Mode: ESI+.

Scan(id=1, selected_ion_mz=644.4567, z="1+", peaks={57.0703: (235, "C4H9+"), 59.0496: (63, "C3H7O+"), 71.0857: (188, "C5H11+"), 73.0650: (85, "C4H9O+"), 85.1013: (216, "C6H13+"), 87.0441: (145, "C4H7O2+"), 89.0597: (532, "C4H9O2+"), 103.0389: (999, "C4H7O3+"), 103.0752: (95, "C5H11O2+"), 117.0911: (76, "C6H13O2+"), 133.0858: (205, "C6H13O3+"), 147.0647: (79, "C6H11O4+"), 191.0909: (58, "C8H15O5+"), 243.2319: (60, "C15H31O2+")})
Likely formula C31H62O12 ([M+NH4]+, ion C31H66NO12+). Confidence 0.99. Retention 6.6 min.
Structure candidates for C31H62O12 [M+NH4]+, most likely first: CCCCCCCCCCCOCCOCCOCCOCCOCCOCCOCCOCCOCCOCC(=O)O (0.49); other (0.51)

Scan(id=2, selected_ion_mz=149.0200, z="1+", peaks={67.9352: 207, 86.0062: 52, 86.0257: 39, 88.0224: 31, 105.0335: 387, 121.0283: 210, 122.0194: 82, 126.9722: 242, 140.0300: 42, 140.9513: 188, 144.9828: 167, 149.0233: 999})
Unassigned. Retention 6.6 min.

Scan(id=3, selected_ion_mz=459.2928, z="1+", peaks={76.0718: 5, 92.9280: 5, 401.2876: (101, "C20H42NaO6+ (loss of C2H2O2)"), 402.2911: 7, 459.2927: (999, "C22H44NaO8+ (precursor)")})
Ion formula C22H44NaO8+; adduct and structure open. Confidence 0.91. Retention 6.0 min.

Scan(id=4, selected_ion_mz=512.3784, z="1+", peaks={57.0703: (342, "C4H9+"), 59.0496: (158, "C3H7O+"), 71.0857: (371, "C5H11+"), 73.0649: (45, "C4H9O+"), 85.1013: (240, "C6H13+"), 87.0442: (178, "C4H7O2+"), 89.0597: (436, "C4H9O2+"), 103.0390: (999, "C4H7O3+"), 103.0752: (184, "C5H11O2+"), 133.0857: (269, "C6H13O3+"), 147.0650: (63, "C6H11O4+"), 147.1014: (44, "C7H15O3+"), 177.1120: (45, "C8H17O4+"), 341.1807: (53, "C14H29O9+ (loss of C11H25N)")})
Likely formula C25H50O9 ([M+NH4]+, ion C25H54NO9+). Confidence 0.98. Retention 6.5 min.
Structure candidates for C25H50O9 [M+NH4]+, most likely first: CCCCCCCCCCCOCCOCCOCCOCCOCCOCCOCC(=O)O (0.46); CCCCCCCCCCOCCOCCOCCOCCOCCOCCOCC(=O)OC (0.03); other (0.51)

Scan(id=5, selected_ion_mz=732.5089, z="1+", peaks={57.0704: (273, "C4H9+"), 71.0858: (245, "C5H11+"), 73.0652: (68, "C4H9O+"), 85.1012: (212, "C6H13+"), 87.0440: (180, "C4H7O2+"), 89.0596: (570, "C4H9O2+"), 103.0388: (999, "C4H7O3+"), 103.0751: (52, "C5H11O2+"), 131.0703: (46, "C6H11O3+"), 133.0856: (204, "C6H13O3+"), 147.0650: (62, "C6H11O4+"), 177.1121: (78, "C8H17O4+"), 243.2323: (50, "C15H31O2+"), 514.2936: 49})
Likely formula C35H70O14 ([M+NH4]+, ion C35H74NO14+). Likely class: Carboxylic acids and derivatives. Confidence 0.98. Retention 6.6 min.
Structure candidates for C35H70O14 [M+NH4]+, most likely first: CCCCCCCCCCCOCCOCCOCCOCCOCCOCCOCCOCCOCCOCCOCCOCC(=O)O (in silico) (0.16); CCCCCCCOCCOCCOCCOCCOCCOCCOCCOCCOCCOCCOCCOCC(=O)OC(C)(C)C (0.05); CCCCCCCCCCOCCOCCOCCOCCOCCOCCOCCOCCOCCOCCOCCOCC(=O)OC (0.04); other (0.75)

Scan(id=6, selected_ion_mz=193.1081, z="1+", peaks={107.0603: (183, "C6H7N2+ (loss of C3H6N2O)"), 109.0760: (229, "C6H9N2+ (loss of C3H4N2O)"), 111.0919: (226, "C6H11N2+ (loss of C3H2N2O)"), 134.0712: (410, "C7H8N3+ (loss of C2H5NO)"), 135.0440: 238, 135.0553: (234, "C7H7N2O+ (loss of C2H6N2)"), 135.0914: (362, "C8H11N2+ (loss of CH2N2O)"), 148.0865: (206, "C8H10N3+ (loss of CH3NO)"), 150.1021: (272, "C8H12N3+ (loss of HNCO)"), 151.0979: (402, "C7H11N4+ (loss of C2H2O)"), 152.0818: (453, "C7H10N3O+ (loss of C2H3N)"), 152.1176: 247, 176.0817: (569, "C9H10N3O+ (loss of NH3)"), 193.1087: (999, "C9H13N4O+ (precursor)")})
Tentative composition C9H13N4O+. Confidence 0.82. Retention 11.8 min.

Scan(id=7, selected_ion_mz=221.1397, z="1+", peaks={59.0609: (228, "C2H7N2+ (loss of C9H10N2O)"), 80.9481: 211, 124.0870: (259, "C6H10N3+ (loss of C5H7NO)"), 136.0870: (209, "C7H10N3+ (loss of C4H7NO)"), 153.9806: 340, 162.1025: (827, "C9H12N3+ (loss of C2H5NO)"), 163.0863: (196, "C9H11N2O+ (loss of C2H6N2)"), 163.0981: (340, "C8H11N4+ (loss of C3H6O)"), 175.9618: 237, 179.1292: (329, "C9H15N4+ (loss of C2H2O)"), 180.1132: (221, "C9H14N3O+ (loss of C2H3N)"), 198.9779: 257, 204.1142: 235, 221.1405: (999, "C11H17N4O+ (precursor)")})
Ion formula C11H17N4O+; adduct and structure open. Another ion of the same compound would help confirm this. Confidence 0.95. Retention 11.8 min.

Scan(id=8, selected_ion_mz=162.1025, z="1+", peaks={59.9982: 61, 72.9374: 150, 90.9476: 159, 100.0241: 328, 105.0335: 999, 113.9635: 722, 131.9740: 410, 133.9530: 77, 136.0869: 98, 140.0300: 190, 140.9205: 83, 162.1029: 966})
No confident match or formula. Retention 7.3 min.

Scan(id=9, selected_ion_mz=437.3101, z="1+", peaks={57.0703: (327, "C4H9+"), 59.0496: (257, "C3H7O+"), 71.0858: (403, "C5H11+"), 83.0856: (130, "C6H11+"), 85.1013: (438, "C6H13+"), 87.0441: (178, "C4H7O2+"), 89.0597: (306, "C4H9O2+"), 103.0389: (999, "C4H7O3+"), 103.0753: (228, "C5H11O2+"), 121.0857: 32, 131.0704: (111, "C6H11O3+"), 133.0859: (117, "C6H13O3+"), 147.1013: (104, "C7H15O3+"), 177.1115: (54, "C8H17O4+")})
Likely formula C22H44O8 ([M+H]+, ion C22H45O8+). Confidence 0.97. Retention 6.0 min.
Structure candidates for C22H44O8 [M+H]+, most likely first: CCCCCCCCCCOCCOCCOCCOCCOCCOCC(=O)O (0.23); other (0.77)

Scan(id=10, selected_ion_mz=600.4300, z="1+", peaks={57.0703: (274, "C4H9+"), 59.0497: (68, "C3H7O+"), 71.0858: (277, "C5H11+"), 73.0650: (61, "C4H9O+"), 85.1012: (227, "C6H13+"), 87.0440: (153, "C4H7O2+"), 89.0596: (575, "C4H9O2+"), 99.1166: (47, "C7H15+"), 103.0389: (999, "C4H7O3+"), 103.0754: (129, "C5H11O2+"), 133.0858: (285, "C6H13O3+"), 147.0650: (135, "C6H11O4+"), 147.1021: (48, "C7H15O3+"), 243.2318: (137, "C15H31O2+")})
Likely formula C29H58O11 ([M+NH4]+, ion C29H62NO11+). Confidence 0.99. Retention 6.6 min.
Structure candidates for C29H58O11 [M+NH4]+, most likely first: CCCCCCCCCCCOCCOCCOCCOCCOCCOCCOCCOCCOCC(=O)O (in silico) (0.19); other (0.81)

Scan(id=11, selected_ion_mz=498.3996, z="1+", peaks={57.0703: (411, "C4H9+"), 59.0495: (93, "C3H7O+"), 71.0858: (392, "C5H11+"), 73.0652: (77, "C4H9O+"), 85.1012: (487, "C6H13+"), 87.0442: (103, "C4H7O2+"), 89.0597: (999, "C4H9O2+"), 99.1168: (81, "C7H15+"), 103.0389: (339, "C4H7O3+"), 103.0753: (82, "C5H11O2+"), 133.0859: (660, "C6H13O3+"), 177.1120: (230, "C8H17O4+"), 327.2015: (115, "C14H31O8+ (loss of C11H25N)"), 481.3747: (162, "C25H53O8+ (loss of NH3)")})
Likely formula C25H52O8 ([M+NH4]+, ion C25H56NO8+). Likely class: Organooxygen compounds. Confidence 0.97. Retention 6.2 min.
Structure candidates for C25H52O8 [M+NH4]+, most likely first: CCCCCCCCCCCOCCOCCOCCOCCOCCOCCOCCO (0.43); CCCCCCCCCCOCC(C)OCCOCCOCCOCCOCCOCCO (0.04); other (0.53)

Scan(id=12, selected_ion_mz=363.2740, z="1+", peaks={57.0702: (830, "C4H9+"), 59.0497: (417, "C3H7O+"), 71.0858: (681, "C5H11+"), 77.0595: (91, "C3H9O2+"), 85.1012: (577, "C6H13+"), 87.0440: (443, "C4H7O2+"), 89.0599: (164, "C4H9O2+"), 97.1013: (86, "C7H13+"), 103.0389: (999, "C4H7O3+"), 103.0753: (100, "C5H11O2+"), 147.1007: (108, "C7H15O3+"), 155.0701: (91, "C8H11O3+"), 163.0963: (535, "C7H15O4+"), 191.0909: (86, "C8H15O5+ (loss of C11H24O)")})
Likely formula C19H38O6 ([M+H]+, ion C19H39O6+). Confidence 0.96. Retention 6.3 min.

Scan(id=13, selected_ion_mz=203.1300, z="1+", peaks={110.9949: 31, 122.0713: (179, "C6H8N3+ (loss of C5H7N)"), 123.0789: (31, "C6H9N3+•"), 138.0550: 107, 144.0658: 40, 162.0775: 37, 162.1026: (235, "C9H12N3+ (loss of C2H3N)"), 162.9074: 67, 163.0982: (47, "C8H11N4+ (loss of C3H4)"), 175.0978: (39, "C9H11N4+ (loss of C2H4)"), 185.1079: 34, 186.1029: (217, "C11H12N3+ (loss of NH3)"), 187.0982: (59, "C10H11N4+ (loss of CH4)"), 203.1294: (999, "C11H15N4+ (precursor)")})
Ion formula C11H15N4+; adduct and structure open. Confidence 0.93. Retention 11.7 min.

Scan(id=14, selected_ion_mz=275.2211, z="1+", peaks={57.0703: (146, "C4H9+"), 59.0496: 34, 71.0859: (59, "C5H11+"), 75.0444: (103, "C3H7O2+"), 84.9596: 33, 85.1012: (60, "C6H13+ (loss of C9H18O4)"), 103.0389: (999, "C4H7O3+ (loss of C11H24O)"), 121.0494: (169, "C4H9O4+ (loss of C11H22)"), 211.9841: 34})
Likely formula C15H30O4 ([M+H]+, ion C15H31O4+). Confidence 0.72. Retention 6.6 min.

Scan(id=15, selected_ion_mz=304.2990, z="1+", peaks={57.0703: (38, "C4H9+"), 71.0857: (13, "C5H11+"), 80.0496: (201, "C5H6N+"), 84.9598: 29, 90.9765: 31, 258.8812: 35, 282.3442: 9, 304.2991: (999, "C21H38N+ (precursor)")})
Cetylpyridinium, CCCCCCCCCCCCCCCC[n+]1ccccc1 or a close isomer (C21H38N, [M]+). Confidence 0.96. Retention 6.7 min.
Structure candidates for C21H38N [M]+, most likely first: Cetylpyridinium, CCCCCCCCCCCCCCCC[n+]1ccccc1 (0.96); other (0.04)

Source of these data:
Organism: Homo sapiens
Acquired on: Q Exactive
Preparation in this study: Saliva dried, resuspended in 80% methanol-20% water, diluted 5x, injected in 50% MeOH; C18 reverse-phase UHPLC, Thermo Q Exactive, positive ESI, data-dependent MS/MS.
This injection: time: 16:00 h; material: saliva; extract: 80% methanol
Dataset: SEED - Saliva Dataset
